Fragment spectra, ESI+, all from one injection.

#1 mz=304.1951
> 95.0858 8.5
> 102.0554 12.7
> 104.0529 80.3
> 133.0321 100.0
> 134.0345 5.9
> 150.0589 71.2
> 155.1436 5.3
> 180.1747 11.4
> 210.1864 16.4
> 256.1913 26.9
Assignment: [M+H]+ of C15H29NO3S; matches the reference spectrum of N(C(=O)CCCCCCCCC)C(CCSC)C(=O)O. No standard was run, so an isomer is possible. Observed at 6.5 min.
Peak formulas, by exact mass: 256.1913 C14H26NO3+; 210.1864 C13H24NO+; 180.1747 C12H22N+; 155.1436 C10H19O+ (*C(=O)CCCCCCCCC); 150.0589 C5H12NO2S+ (*NC(CCSC)C(=O)O); 133.0321 C5H9O2S+ (*C(CCSC)C(=O)O); 104.0529 C4H10NS+; 102.0554 C4H8NO2+; 95.0858 C7H11+

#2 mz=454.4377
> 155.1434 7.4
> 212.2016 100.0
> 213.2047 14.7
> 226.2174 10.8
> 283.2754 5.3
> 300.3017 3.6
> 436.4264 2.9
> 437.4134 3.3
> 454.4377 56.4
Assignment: Ion C27H56N3O2+; neutral C27H55N3O2, RDBE 2; structure open. Observed at 6.6 min.
Peak formulas, by exact mass: 454.4377 C27H56N3O2+ (precursor); 283.2754 C17H35N2O+; 226.2174 C14H28NO+; 212.2016 C13H26NO+; 155.1434 C10H19O+

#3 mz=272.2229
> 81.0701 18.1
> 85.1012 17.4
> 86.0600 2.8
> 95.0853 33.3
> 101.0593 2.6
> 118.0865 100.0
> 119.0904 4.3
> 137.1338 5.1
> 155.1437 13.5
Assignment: The ion is C15H30NO3+. Likely class: Carboxylic acids and derivatives. Observed at 6.6 min.
Peak formulas, by exact mass: 155.1437 C10H19O+; 137.1338 C10H17+; 118.0865 C5H12NO2+; 95.0853 C7H11+; 85.1012 C6H13+; 81.0701 C6H9+

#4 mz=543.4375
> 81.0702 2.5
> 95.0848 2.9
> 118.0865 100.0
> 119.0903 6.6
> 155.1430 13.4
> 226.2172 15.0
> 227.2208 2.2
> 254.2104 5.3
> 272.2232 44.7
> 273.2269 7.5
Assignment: The ion is C30H59N2O6+. Likely class: Carboxylic acids and derivatives. Observed at 6.6 min.
Chance of each structure for C15H29NO3 [2M+H]+: 2-(decanoylamino)pentanoic acid, CCCCCCCCCC(=O)NC(CCC)C(=O)O: 0.28; Val-C10:0, CCCCCCCCCC(=O)NC(C(=O)O)C(C)C (in silico): 0.05; something else: 0.67
Peak formulas, by exact mass: 272.2232 C15H30NO3+; 226.2172 C14H28NO+; 155.1430 C10H19O+; 118.0865 C5H12NO2+

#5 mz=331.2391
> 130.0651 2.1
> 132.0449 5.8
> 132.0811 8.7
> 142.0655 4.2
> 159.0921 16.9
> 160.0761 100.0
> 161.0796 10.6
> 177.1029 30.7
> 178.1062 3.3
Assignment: Ion C20H31N2O2+, likely [M+H]+ of C20H30N2O2; structure open. Likely class: Indoles and derivatives. Observed at 6.6 min.
Peak formulas, by exact mass: 177.1029 C10H13N2O+; 160.0761 C10H10NO+; 159.0921 C10H11N2+; 142.0655 C10H8N+; 132.0811 C9H10N+; 132.0449 C8H6NO+

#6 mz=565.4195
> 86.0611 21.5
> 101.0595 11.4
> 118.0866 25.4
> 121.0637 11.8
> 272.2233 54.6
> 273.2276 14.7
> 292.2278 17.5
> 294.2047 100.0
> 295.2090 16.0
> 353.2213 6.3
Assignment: Ion C30H58N2NaO6+, likely [2M+Na]+ of C15H29NO3; structure open. Another ion of the same compound would help confirm this. Observed at 6.6 min.
Peak formulas, by exact mass: 294.2047 C15H29NNaO3+; 292.2278 C18H30NO2+; 272.2233 C15H30NO3+; 121.0637 C6H10NaO+; 118.0866 C5H12NO2+; 101.0595 C5H9O2+; 86.0611 C4H8NO+

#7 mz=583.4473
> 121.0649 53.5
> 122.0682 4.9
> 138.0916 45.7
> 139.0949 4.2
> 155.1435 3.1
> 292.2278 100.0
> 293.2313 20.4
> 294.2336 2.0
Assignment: The ion is C36H59N2O4+. Observed at 6.7 min.
Peak formulas, by exact mass: 292.2278 C18H30NO2+; 138.0916 C8H12NO+; 121.0649 C8H9O+

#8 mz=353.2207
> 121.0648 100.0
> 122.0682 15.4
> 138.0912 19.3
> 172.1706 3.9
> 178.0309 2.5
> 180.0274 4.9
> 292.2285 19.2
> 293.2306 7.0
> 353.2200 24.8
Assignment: Ion C20H30N2NaO2+, likely [M+Na]+ of C20H30N2O2; structure open. Likely class: Indoles and derivatives. Another ion of the same compound would help confirm this. Observed at 6.7 min.
Peak formulas, by exact mass: 138.0912 C8H12NO+; 121.0648 C8H9O+

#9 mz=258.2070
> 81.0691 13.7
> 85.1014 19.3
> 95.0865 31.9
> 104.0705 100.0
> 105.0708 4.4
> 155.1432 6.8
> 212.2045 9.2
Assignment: Ion C14H28NO3+, likely [M+H]+ of C14H27NO3; structure open. Observed at 6.7 min.
Peak formulas, by exact mass: 155.1432 C10H19O+; 105.0708 C8H9+; 104.0705 C4H10NO2+; 95.0865 C7H11+; 85.1014 C6H13+; 81.0691 C6H9+

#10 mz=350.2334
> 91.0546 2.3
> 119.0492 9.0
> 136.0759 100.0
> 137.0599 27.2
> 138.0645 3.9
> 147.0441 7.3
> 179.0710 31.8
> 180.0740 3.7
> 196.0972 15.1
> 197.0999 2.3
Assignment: Level 3: related to the [M+H]+ ion of C10:0 N-Acyl Tyrosine, CCCCCCCCCC(=O)NC(Cc1ccc(O)cc1)C(=O)O, with +CH2 (+14.0157 Da). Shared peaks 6, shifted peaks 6. Ion C20H32NO4+, neutral C20H31NO4. Suggests one more CH2 (methylated form or homolog). Observed at 6.7 min.
Peak formulas, by exact mass: 196.0972 C10H14NO3+; 179.0710 C10H11O3+; 147.0441 C9H7O2+; 137.0599 C8H9O2+; 136.0759 C8H10NO+; 119.0492 C8H7O+; 91.0546 C7H7+

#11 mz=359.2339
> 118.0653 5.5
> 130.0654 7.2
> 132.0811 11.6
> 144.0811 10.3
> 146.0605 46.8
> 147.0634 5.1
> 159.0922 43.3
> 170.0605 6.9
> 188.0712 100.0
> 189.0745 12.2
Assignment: C21H30N2O3, seen as [M+H]+. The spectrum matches C10:0 N-Acyl Tryptophan, CCCCCCCCCC(=O)NC(Cc1c[nH]c2ccccc12)C(=O)O (MSI level 2). Observed at 6.8 min.
Peak formulas, by exact mass: 188.0712 C11H10NO2+ (*C(Cc1c[nH]c2ccccc12)C(=O)O); 170.0605 C11H8NO+; 159.0922 C10H11N2+ tryptophan immonium; 146.0605 C9H8NO+; 144.0811 C10H10N+; 132.0811 C9H10N+ (*Cc1c[nH]c2ccccc12); 130.0654 C9H8N+ indolylmethyl (quinolinium); 118.0653 C8H8N+ (*c1c[nH]c2ccccc12)

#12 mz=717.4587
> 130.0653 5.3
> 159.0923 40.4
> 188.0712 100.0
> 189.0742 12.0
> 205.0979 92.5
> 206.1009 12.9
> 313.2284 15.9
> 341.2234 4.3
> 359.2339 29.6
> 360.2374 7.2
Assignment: The ion is C42H61N4O6+. Observed at 6.8 min.
Chance of each structure for C21H30N2O3 [2M+H]+: C10:0 N-Acyl Tryptophan, CCCCCCCCCC(=O)NC(Cc1c[nH]c2ccccc12)C(=O)O: 0.30; something else: 0.70
Peak formulas, by exact mass: 359.2339 C21H31N2O3+; 341.2234 C21H29N2O2+; 313.2284 C20H29N2O+; 205.0979 C11H13N2O2+; 188.0712 C11H10NO2+; 159.0923 C10H11N2+; 130.0653 C9H8N+

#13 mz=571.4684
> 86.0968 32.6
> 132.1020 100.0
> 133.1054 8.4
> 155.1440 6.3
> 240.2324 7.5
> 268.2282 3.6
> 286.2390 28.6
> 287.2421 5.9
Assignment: The ion is C32H63N2O6+. Likely class: Carboxylic acids and derivatives. Observed at 6.9 min.
Chance of each structure for C16H31NO3 [2M+H]+: Leu-C10:0, CCCCCCCCCC(=O)NC(CC(C)C)C(=O)O: 0.30; 2-(decanoylamino)hexanoic acid, CCCCCCCCCC(=O)NC(CCCC)C(=O)O: 0.05; 2-(decanoylamino)-3-methylpentanoic acid, CCCCCCCCCC(=O)NC(C(=O)O)C(C)CC (in silico): 0.03; something else: 0.62
Peak formulas, by exact mass: 286.2390 C16H32NO3+; 240.2324 C15H30NO+; 155.1440 C10H19O+; 132.1020 C6H14NO2+; 86.0968 C5H12N+

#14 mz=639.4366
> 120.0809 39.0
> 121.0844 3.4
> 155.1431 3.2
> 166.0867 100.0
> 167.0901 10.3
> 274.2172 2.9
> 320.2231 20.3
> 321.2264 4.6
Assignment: The ion is C38H59N2O6+. Likely class: Carboxylic acids and derivatives. Observed at 6.9 min.
Chance of each structure for C19H29NO3 [2M+H]+: Phe-C10:0, CCCCCCCCCC(=O)NC(Cc1ccccc1)C(=O)O: 0.30; something else: 0.70
Peak formulas, by exact mass: 320.2231 C19H30NO3+; 166.0867 C9H12NO2+; 120.0809 C8H10N+

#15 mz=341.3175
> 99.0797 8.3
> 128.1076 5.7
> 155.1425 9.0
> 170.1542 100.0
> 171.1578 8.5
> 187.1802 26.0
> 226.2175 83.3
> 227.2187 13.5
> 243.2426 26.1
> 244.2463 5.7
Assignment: The ion is C20H41N2O2+. Observed at 7.0 min.
Peak formulas, by exact mass: 226.2175 C14H28NO+; 187.1802 C10H23N2O+; 170.1542 C10H20NO+; 155.1425 C10H19O+; 128.1076 C7H14NO+; 99.0797 C6H11O+

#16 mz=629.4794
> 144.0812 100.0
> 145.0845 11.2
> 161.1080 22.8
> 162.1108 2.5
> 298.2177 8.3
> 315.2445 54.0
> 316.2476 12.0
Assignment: The ion is C40H61N4O2+. Likely class: Indoles and derivatives. Observed at 7.3 min.
Peak formulas, by exact mass: 315.2445 C20H31N2O+; 298.2177 C20H28NO+; 161.1080 C10H13N2+; 144.0812 C10H10N+

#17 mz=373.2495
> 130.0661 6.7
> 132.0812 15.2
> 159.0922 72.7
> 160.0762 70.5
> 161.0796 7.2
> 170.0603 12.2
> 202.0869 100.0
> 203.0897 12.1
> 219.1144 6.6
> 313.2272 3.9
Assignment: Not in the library, but it fragments like C10:0 N-Acyl Tryptophan (CCCCCCCCCC(=O)NC(Cc1c[nH]c2ccccc12)C(=O)O) offset by +14.0157 = +CH2. (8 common, 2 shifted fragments) Likely C22H32N2O3, observed as [M+H]+. Likely change: one more CH2 (methylated form or homolog). The scaffold is a hypothesis. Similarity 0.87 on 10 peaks. Observed at 7.4 min.
Peak formulas, by exact mass: 202.0869 C12H12NO2+; 170.0603 C11H8NO+; 160.0762 C10H10NO+; 159.0922 C10H11N2+; 132.0812 C9H10N+; 130.0661 C9H8N+

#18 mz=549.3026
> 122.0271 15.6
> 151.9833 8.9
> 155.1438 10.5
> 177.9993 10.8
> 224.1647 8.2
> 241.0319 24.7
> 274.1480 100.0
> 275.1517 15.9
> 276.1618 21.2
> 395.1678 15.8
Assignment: Unassigned. Observed at 7.7 min.

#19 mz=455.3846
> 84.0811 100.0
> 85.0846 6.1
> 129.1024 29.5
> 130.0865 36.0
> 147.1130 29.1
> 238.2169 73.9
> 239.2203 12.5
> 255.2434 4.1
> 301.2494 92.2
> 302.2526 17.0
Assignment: Ion C26H51N2O4+, likely [M+H]+ of C26H50N2O4; structure open. Likely class: Carboxylic acids and derivatives. Observed at 7.8 min.
Peak formulas, by exact mass: 301.2494 C16H33N2O3+; 255.2434 C15H31N2O+; 238.2169 C15H28NO+; 147.1130 C6H15N2O2+; 130.0865 C6H12NO2+; 129.1024 C6H13N2O+; 84.0811 C5H10N+

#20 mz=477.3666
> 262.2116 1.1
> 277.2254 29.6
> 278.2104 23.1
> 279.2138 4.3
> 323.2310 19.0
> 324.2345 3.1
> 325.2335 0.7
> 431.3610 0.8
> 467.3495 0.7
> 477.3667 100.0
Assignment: Ion C26H50N2NaO4+, likely [M+Na]+ of C26H50N2O4; structure open. Likely class: Carboxylic acids and derivatives. Observed at 7.8 min.
Peak formulas, by exact mass: 477.3667 C26H50N2NaO4+ (precursor); 323.2310 C16H32N2NaO3+; 278.2104 C15H29NNaO2+; 277.2254 C15H30N2NaO+

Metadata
Acquired on: maXis
This injection: material: synthetic N-acyl amide mixture from C10:0 fatty acid; run type: standard; method: LC-MS/MS positive mode, maXis Q-ToF
Project: Synthetic mixtures of acyl amides
